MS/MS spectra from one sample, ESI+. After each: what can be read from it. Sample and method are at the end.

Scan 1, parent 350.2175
55.055:0.13 C4H7+
67.055:0.09 C5H7+
69.034:0.24 C4H5O+
69.071:0.29 C5H9+
70.066:0.09
73.029:0.06 C3H5O2+
79.055:0.10 C6H7+
81.034:0.12 C5H5O+
81.071:0.19 C6H9+
82.037:0.05
85.029:0.60 C4H5O2+
86.033:0.05
86.097:0.08
91.055:0.17 C7H7+
93.070:0.94 C7H9+
95.086:0.19 C7H11+
97.029:0.14 C5H5O2+
97.065:0.08 C6H9O+
99.044:0.06 C5H7O2+
100.113:0.08
105.070:0.06 C8H9+
107.086:0.69 C8H11+
109.029:0.11 C6H5O2+
109.101:0.13 C8H13+
120.081:0.07
127.039:0.16 C6H7O3+
135.117:1.00 C10H15+
145.050:0.13 C6H9O4+
153.128:0.36 C10H17O+
188.063:0.06
248.083:0.05
273.092:0.07
289.083:0.05
290.094:0.05
304.072:0.06
319.096:0.30
Annotation: Composition C16H32NO7+; not identified further. Estimated probability 1.00. Collision energy 27.5.

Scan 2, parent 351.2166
55.019:0.07 C3H3O+
55.055:0.06 C4H7+
57.034:0.04 C3H5O+
67.055:0.09 C5H7+
69.071:0.06 C5H9+
79.055:0.10 C6H7+
81.071:0.34 C6H9+
83.050:0.03
91.055:0.06 C7H7+
93.070:0.09 C7H9+
95.086:0.08 C7H11+
105.070:0.05 C8H9+
107.086:0.07 C8H11+
109.065:0.13 C7H9O+
109.102:0.04 C8H13+
111.044:0.15 C6H7O2+
119.086:0.05 C9H11+
121.101:0.05 C9H13+
125.060:0.04
133.101:0.06 C10H13+
135.117:0.05 C10H15+
137.060:1.00 C8H9O2+
145.102:0.03
147.117:0.08 C11H15+
149.096:0.04
151.076:0.03
161.096:0.05 C11H13O+
161.133:0.04
163.112:0.04
175.112:0.05 C12H15O+
203.180:0.06 C15H23+
231.175:0.10 C16H23O+
249.185:0.11 C16H25O2+
277.180:0.38 C17H25O3+
295.190:0.03
351.217:0.07 C20H31O5+ precursor
Annotation: Composition C20H31O5+; not identified further. Estimated probability 0.99. Collision energy 27.5.

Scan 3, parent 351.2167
55.019:0.08 C3H3O+
55.055:0.05 C4H7+
57.034:0.04 C3H5O+
67.055:0.06 C5H7+
69.034:0.05 C4H5O+
69.071:0.05 C5H9+
79.055:0.08 C6H7+
81.071:0.35 C6H9+
91.055:0.13 C7H7+
93.070:0.07 C7H9+
95.086:0.06 C7H11+
105.070:0.06 C8H9+
107.086:0.06 C8H11+
109.065:0.13 C7H9O+
109.102:0.04
111.044:0.15 C6H7O2+
119.050:0.05 C8H7O+
119.086:0.06 C9H11+
121.102:0.06 C9H13+
125.060:0.05 C7H9O2+
133.101:0.07 C10H13+
135.117:0.05 C10H15+
137.060:1.00 C8H9O2+
145.050:0.07 C6H9O4+
147.044:0.18 C9H7O2+
147.117:0.08 C11H15+
149.096:0.04 C10H13O+
161.096:0.05 C11H13O+
175.112:0.04
203.180:0.07 C15H23+
213.164:0.03
231.174:0.10 C16H23O+
249.185:0.10 C16H25O2+
259.206:0.03
277.180:0.40 C17H25O3+
351.216:0.08 C20H31O5+ precursor
Annotation: Composition C20H31O5+; not identified further. Estimated probability 0.99. Collision energy 27.5.

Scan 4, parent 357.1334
53.039:0.04
55.019:0.06 C3H3O+
79.055:0.04
81.034:0.02
91.055:0.10 C7H7+
93.070:0.08 C7H9+
95.050:0.03
95.086:0.02
103.055:0.08 C8H7+
105.070:0.06 C8H9+
107.050:1.00 C7H7O+
109.029:0.06 C6H5O2+
115.055:0.04
118.042:0.04
121.065:0.12 C8H9O+
127.039:0.05 C6H7O3+
131.049:0.06 C9H7O+
133.065:0.02
137.060:0.07 C8H9O2+
145.029:0.02
147.044:0.02
149.060:0.13 C9H9O2+
161.060:0.12 C10H9O2+
171.044:0.04 C11H7O2+
176.047:0.03
177.055:0.13 C10H9O3+
181.087:0.07 C10H13O3+
191.070:0.19 C11H11O3+
193.086:0.02
209.081:0.37 C11H13O4+
237.091:0.04 C16H13O2+
265.086:0.03
297.112:0.08 C18H17O4+
325.108:0.03
339.122:0.02
357.134:0.04 C20H21O6+ precursor
Annotation: Composition C20H21O6+; not identified further. Estimated probability 0.99. Collision energy 27.5.

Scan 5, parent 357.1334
55.019:0.27 C3H3O+
81.034:0.16 C5H5O+
91.055:0.13 C7H7+
103.055:0.10 C8H7+
109.029:0.17 C6H5O2+
115.055:0.13 C9H7+
119.049:0.11 C8H7O+
122.037:0.12 C7H6O2+•
127.040:0.21 C6H7O3+
131.049:0.10 C9H7O+
137.060:1.00 C8H9O2+
147.044:0.11 C9H7O2+
149.060:0.10 C9H9O2+
153.055:0.12 C8H9O3+
155.050:0.10 C11H7O+
161.060:0.21 C10H9O2+
165.055:0.11 C9H9O3+
175.076:0.18 C11H11O2+
177.055:0.21 C10H9O3+
185.060:0.19 C12H9O2+
203.070:0.56 C12H11O3+
215.070:0.36 C13H11O3+
219.081:0.17 C16H11O+
234.069:0.12 C16H10O2+•
247.076:0.16 C17H11O2+
249.091:0.16
263.070:0.10 C17H11O3+
277.086:0.25 C18H13O3+
279.102:0.10 C18H15O3+
289.087:0.11 C19H13O3+
307.097:0.23 C19H15O4+
309.112:0.29 C19H17O4+
321.113:0.12 C20H17O4+
327.122:0.25
339.125:0.10 C20H19O5+
357.133:0.53 C20H21O6+ precursor
Annotation: Composition C20H21O6+; not identified further. Estimated probability 1.00. Collision energy 27.5.
Chance of each structure: Balanophonin, COc1cc(C2Oc3c(OC)cc(C=CC=O)cc3C2CO)ccc1O as [M+H]+: 17%; Erythro-Guaiacylglycerol-beta-coniferyl aldehyde ether, COc1cc(C(O)C(CO)Oc2ccc(C=CC=O)cc2OC)ccc1O as [M+H-H2O]+: 4%; Pluviatilol, COc1cc(C2OCC3C(c4ccc5c(c4)OCO5)OCC23)ccc1O as [M+H]+: 3%; not listed: 76%

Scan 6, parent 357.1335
55.019:0.24 C3H3O+
115.055:0.12 C9H7+
122.037:0.18 C7H6O2+•
137.060:1.00 C8H9O2+
161.060:0.28 C10H9O2+
165.055:0.39 C9H9O3+
177.055:0.13 C10H9O3+
189.070:0.13 C15H9+
190.078:0.17 C15H10+•
191.086:0.16 C15H11+
203.070:0.11 C12H11O3+
207.080:0.11 C15H11O+
215.070:0.14 C13H11O3+
218.073:0.20 C16H10O+•
219.081:0.37 C16H11O+
234.068:0.12 C16H10O2+•
235.075:0.22
236.083:0.13 C16H12O2+•
246.068:0.28 C17H10O2+•
247.075:0.35 C17H11O2+
257.061:0.11
261.092:0.40 C18H13O2+
263.070:0.18 C17H11O3+
264.078:0.18 C17H12O3+•
274.063:0.16 C18H10O3+•
275.071:0.15 C18H11O3+
277.086:0.31 C18H13O3+
278.094:0.13 C18H14O3+•
279.101:0.24
289.086:0.53 C19H13O3+
306.090:0.17 C19H14O4+•
307.097:0.92 C19H15O4+
309.111:0.19
321.112:0.70 C20H17O4+
327.123:0.27 C19H19O5+
339.123:0.40 C20H19O5+
Annotation: Ion C20H21O6+, likely [M+H]+ of C20H20O6; structure open. Estimated probability 0.81. Collision energy 27.5.
Chance of each structure for C20H20O6 [M+H]+: Balanophonin, COc1cc(C2Oc3c(OC)cc(C=CC=O)cc3C2CO)ccc1O: 43%; COc1cc2c(cc1O)-c1c(OC)cc(C=CC=O)cc1C(CO)C2O: 4%; not listed: 53%

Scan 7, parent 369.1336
65.039:0.12 C5H5+
91.055:0.17 C7H7+
95.050:0.10 C6H7O+
110.037:0.10 C6H6O2+•
119.049:0.11 C8H7O+
123.044:0.09 C7H7O2+
125.060:0.08 C7H9O2+
147.044:0.13 C9H7O2+
153.055:0.29 C8H9O3+
175.039:0.18 C10H7O3+
175.076:0.22 C11H11O2+
183.065:0.10 C9H11O4+
184.052:0.11 C12H8O2+•
199.075:1.00 C13H11O2+
205.065:0.08 C15H9O+
207.065:0.33 C11H11O4+
216.078:0.11 C13H12O3+•
218.073:0.08
219.081:0.15 C16H11O+
235.075:0.15
236.083:0.10
247.075:0.12 C17H11O2+
251.106:0.17 C17H15O2+
263.070:0.12 C17H11O3+
264.078:0.18 C17H12O3+•
265.086:0.12 C17H13O3+
279.101:0.13
307.096:0.34 C19H15O4+
308.103:0.09
309.112:0.10 C19H17O4+
311.127:0.24
315.087:0.12 C17H15O6+
337.106:0.16
339.123:0.41 C20H19O5+
341.139:0.09 C20H21O5+
369.133:0.34 C21H21O6+ precursor
Annotation: Composition C21H21O6+; not identified further. Estimated probability 0.99. Collision energy 27.5.

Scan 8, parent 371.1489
79.055:0.15 C6H7+
91.055:0.14 C7H7+
107.049:0.23 C7H7O+
129.070:0.11 C10H9+
131.086:0.10 C10H11+
137.060:1.00 C8H9O2+
156.057:0.23 C11H8O+•
157.065:0.11 C11H9O+
159.081:0.23 C11H11O+
167.070:0.57 C9H11O3+
175.076:0.16 C11H11O2+
187.075:0.23 C12H11O2+
217.086:0.72 C13H13O3+
218.073:0.13 C16H10O+•
233.096:0.18 C17H13O+
234.068:0.12 C16H10O2+•
235.075:0.14
239.071:0.21 C15H11O3+
241.086:0.15 C15H13O3+
247.097:0.25 C14H15O4+
249.091:0.24 C17H13O2+
261.091:0.25 C18H13O2+
263.070:0.13
277.086:0.21 C18H13O3+
278.094:0.12 C18H14O3+•
285.076:0.44 C16H13O5+
293.117:0.18
300.099:0.46 C17H16O5+•
301.106:0.11
309.112:0.18
313.106:0.11
321.112:0.34 C20H17O4+
326.114:0.18
341.138:0.14
353.138:0.51 C21H21O5+
371.150:0.30 C21H23O6+ precursor
Annotation: Composition C21H23O6+; not identified further. Estimated probability 0.99. Collision energy 27.5.

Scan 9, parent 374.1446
55.055:0.04
65.039:0.04
69.034:0.18 C4H5O+
70.066:0.34
71.050:0.05 C4H7O+
72.082:0.07
73.029:0.04 C3H5O2+
81.034:0.15 C5H5O+
84.045:0.05
84.081:0.07
85.029:0.52 C4H5O2+
86.097:0.31
87.008:0.19 C3H3O3+
91.055:1.00 C7H7+
97.029:0.20 C5H5O2+
98.976:0.05
99.045:0.08 C5H7O2+
105.019:0.29 C3H5O4+
105.070:0.04 C8H9+
109.029:0.15 C6H5O2+
110.072:0.07
110.976:0.04
127.039:0.34 C6H7O3+
133.065:0.04 C9H9O+
137.060:0.10 C8H9O2+
145.050:0.17 C6H9O4+
159.029:0.06 C6H7O5+
161.060:0.04
175.075:0.05 C11H11O2+
215.139:0.05
219.018:0.06
220.170:0.05
231.051:0.09 C9H11O7+
237.028:0.05
311.128:0.04
374.142:0.04 C16H24NO9+ precursor
Annotation: Composition C16H24NO9+; not identified further. Estimated probability 1.00. Collision energy 27.5.

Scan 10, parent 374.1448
56.051:0.02
57.034:0.03
69.034:0.03
70.066:0.05
72.082:0.20
83.061:0.03
84.045:0.09
84.082:0.04
85.029:0.07 C4H5O2+
86.097:0.29
87.100:0.02
89.039:0.08 C7H5+
97.029:0.03
102.056:0.03
109.028:0.03
117.034:0.18 C8H5O+
120.081:0.03
124.076:0.04
127.039:0.03
129.102:0.05
135.045:0.03
136.077:0.04
138.092:0.08
144.066:0.06
145.028:0.47 C9H5O2+
149.060:0.07 C9H9O2+
162.076:0.12 C6H12NO4+
163.040:0.04 C9H7O3+
176.107:0.03
177.055:1.00 C10H9O3+
185.165:0.08
195.065:0.44 C10H11O4+
197.149:0.02
212.129:0.15 C11H18NO3+
213.160:0.05
275.160:0.05
Annotation: Composition C16H24NO9+; not identified further. Likely class: Organooxygen compounds. Estimated probability 1.00. Collision energy 27.5.

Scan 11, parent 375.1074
53.039:0.05 C4H5+
69.034:0.04 C4H5O+
81.034:0.27 C5H5O+
85.029:0.03
91.055:0.68 C7H7+
97.029:0.04 C5H5O2+
99.044:0.04 C5H7O2+
105.034:0.03
105.071:0.08 C8H9+
107.050:0.03
109.029:0.29 C6H5O2+
115.055:0.17 C9H7+
117.070:0.15 C9H9+
125.023:0.03
127.039:0.46 C6H7O3+
133.065:0.17 C9H9O+
143.049:0.13 C10H7O+
145.065:0.03
161.060:1.00 C10H9O2+
169.050:0.02
171.044:0.28 C11H7O2+
179.070:0.05 C10H11O3+
189.055:0.03
375.107:0.02 C19H19O8+ precursor
Annotation: Ion C19H19O8+; neutral C19H18O8, RDBE 11; structure open. Collision energy 27.5.

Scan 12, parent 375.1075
53.040:0.04 C4H5+
69.034:0.08 C4H5O+
70.957:0.04
70.960:0.02
81.034:0.12 C5H5O+
83.013:0.04
85.029:0.07 C4H5O2+
91.055:1.00 C7H7+
97.029:0.03
99.045:0.07 C5H7O2+
105.034:0.03
105.070:0.11 C8H9+
107.049:0.06 C7H7O+
109.029:0.16 C6H5O2+
115.055:0.25 C9H7+
117.070:0.22 C9H9+
127.039:0.94 C6H7O3+
133.065:0.15 C9H9O+
143.049:0.34 C10H7O+
145.049:0.06 C6H9O4+
145.065:0.03
161.060:0.52 C10H9O2+
169.050:0.05 C8H9O4+
171.044:0.94 C11H7O2+
179.070:0.06 C10H11O3+
187.059:0.02
189.056:0.02
221.081:0.03
333.096:0.09
375.109:0.02 C19H19O8+ precursor
Annotation: Ion C19H19O8+; neutral C19H18O8, RDBE 11; structure open. Collision energy 27.5.

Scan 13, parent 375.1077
53.039:0.03
55.019:0.03
69.034:0.09 C4H5O+
79.055:0.03
81.034:0.12 C5H5O+
83.014:0.02
85.029:0.06 C4H5O2+
91.055:1.00 C7H7+
97.029:0.03
99.045:0.05 C5H7O2+
105.071:0.11 C8H9+
107.050:0.08 C7H7O+
109.029:0.17 C6H5O2+
115.055:0.23 C9H7+
117.070:0.22 C9H9+
119.049:0.02
127.039:0.86 C6H7O3+
133.065:0.18 C9H9O+
143.049:0.35 C10H7O+
145.050:0.06 C6H9O4+
145.065:0.04
161.060:0.50 C10H9O2+
169.050:0.06 C8H9O4+
171.044:0.88 C11H7O2+
179.071:0.05 C10H11O3+
221.081:0.02
236.083:0.02
287.093:0.02
333.097:0.04 C17H17O7+
Annotation: Level 4: C19H18O8 | [M+H]+. Collision energy 27.5.

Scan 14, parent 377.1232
53.039:0.04
81.034:0.07 C5H5O+
99.045:0.06 C5H7O2+
103.055:0.39 C8H7+
109.029:0.13 C6H5O2+
127.039:0.39 C6H7O3+
131.049:1.00 C9H7O+
145.049:0.04
169.050:0.03
187.059:0.04
Annotation: Composition C19H21O8+; not identified further. Estimated probability 0.98. Collision energy 27.5.

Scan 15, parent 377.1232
53.040:0.03
81.034:0.08 C5H5O+
85.029:0.02
97.029:0.02
99.045:0.05 C5H7O2+
103.055:0.39 C8H7+
109.029:0.12 C6H5O2+
127.039:0.32 C6H7O3+
131.049:1.00 C9H7O+
145.049:0.03
169.050:0.03
187.061:0.04 C8H11O5+
Annotation: Composition C19H21O8+; not identified further. Estimated probability 0.98. Collision energy 27.5.

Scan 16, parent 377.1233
53.040:0.03
67.055:0.02
81.034:0.08 C5H5O+
81.070:0.02
85.029:0.02
99.044:0.05 C5H7O2+
103.055:0.41 C8H7+
109.029:0.15 C6H5O2+
127.039:0.33 C6H7O3+
131.049:1.00 C9H7O+
132.053:0.02
145.050:0.03
169.050:0.04
187.060:0.04 C8H11O5+
Annotation: Composition C19H21O8+; not identified further. Estimated probability 0.98. Collision energy 27.5.

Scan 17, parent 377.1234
53.039:0.03
81.034:0.07 C5H5O+
85.029:0.02
91.055:0.03
99.045:0.07 C5H7O2+
103.055:0.41 C8H7+
109.029:0.15 C6H5O2+
127.039:0.42 C6H7O3+
131.049:1.00 C9H7O+
145.049:0.03
169.050:0.04
187.060:0.05 C8H11O5+
Annotation: Composition C19H21O8+; not identified further. Likely class: Cinnamic acids and derivatives. Estimated probability 0.98. Collision energy 27.5.

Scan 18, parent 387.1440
91.055:0.03
94.042:0.03
103.055:0.05 C8H7+
107.050:0.02
115.054:0.03
122.037:0.08
131.049:0.05 C9H7O+
137.060:1.00 C8H9O2+
143.050:0.02
145.065:0.03
148.052:0.03
151.039:0.13 C8H7O3+
163.076:0.06 C10H11O2+
167.071:0.12 C9H11O3+
173.060:0.03
181.050:0.22 C9H9O4+
191.070:0.16 C11H11O3+
203.070:0.02
235.097:0.02
357.134:0.12 C20H21O6+
387.144:0.27 C21H23O7+ precursor
Annotation: Composition C21H23O7+; not identified further. Estimated probability 1.00. Collision energy 27.5.

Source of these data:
Source given for the study: Arundina graminifolia
Mass spectrometer: Q Exactive
Project: Reference metabolome of Arundina graminifolia, several tissues, redundant spectra removed
